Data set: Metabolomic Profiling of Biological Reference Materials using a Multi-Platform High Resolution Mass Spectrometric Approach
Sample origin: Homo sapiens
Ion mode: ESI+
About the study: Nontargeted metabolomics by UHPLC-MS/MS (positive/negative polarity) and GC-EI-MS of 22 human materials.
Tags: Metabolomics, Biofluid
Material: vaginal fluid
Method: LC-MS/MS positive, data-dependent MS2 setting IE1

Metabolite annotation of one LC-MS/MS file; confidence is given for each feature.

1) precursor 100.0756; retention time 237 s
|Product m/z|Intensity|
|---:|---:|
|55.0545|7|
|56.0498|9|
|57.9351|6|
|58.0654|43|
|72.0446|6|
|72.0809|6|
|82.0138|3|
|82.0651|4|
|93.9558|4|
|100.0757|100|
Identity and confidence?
The ion is C5H10NO+.
Peaks: 100.0757 precursor; 82.0651 C5H8N+ (H2O lost); 72.0809 C4H10N+ (CO lost); 72.0446 C3H6NO+ (C2H4 lost); 58.0654 C3H8N+ (C2H2O lost); 56.0498 C3H6N+ (C2H4O lost); 55.0545 C4H7+ (CH3NO lost)

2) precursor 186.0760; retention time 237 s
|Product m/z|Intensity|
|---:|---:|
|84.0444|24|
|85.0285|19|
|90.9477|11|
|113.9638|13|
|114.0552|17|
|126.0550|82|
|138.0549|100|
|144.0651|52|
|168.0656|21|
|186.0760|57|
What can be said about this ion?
The ion is C8H12NO4+.
Peaks: 186.0760 precursor; 168.0656 C8H10NO3+ (H2O lost); 144.0651 C6H10NO3+ (C2H2O lost); 138.0549 C7H8NO2+ (CH4O2 lost); 126.0550 C6H8NO2+ (C2H4O2 lost); 114.0552 C5H8NO2+ (C3H4O2 lost); 85.0285 C4H5O2+ (C4H7NO2 lost); 84.0444 C4H6NO+ (C4H6O3 lost)

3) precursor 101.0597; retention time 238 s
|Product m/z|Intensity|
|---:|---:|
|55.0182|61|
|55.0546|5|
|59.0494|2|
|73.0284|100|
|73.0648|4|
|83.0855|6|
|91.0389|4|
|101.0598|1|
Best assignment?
Ion C5H9O2+, likely [M+H]+ of C5H8O2; structure open. Likely class: Carboxylic acids and derivatives.
Chance of each structure: Ethyl lactate, CCOC(=O)C(C)O as [M+H-H2O]+ (6%); Cyclobutanecarboxylic acid, O=C(O)C1CCC1 as [M+H]+ (5%); Ethyl acrylate, C=CC(=O)OCC as [M+H]+ (4%); not listed (85%)
Peaks: 101.0598 precursor; 73.0284 C3H5O2+ (C2H4 lost); 55.0546 C4H7+ (CH2O2 lost); 55.0182 C3H3O+ (C2H6O lost)
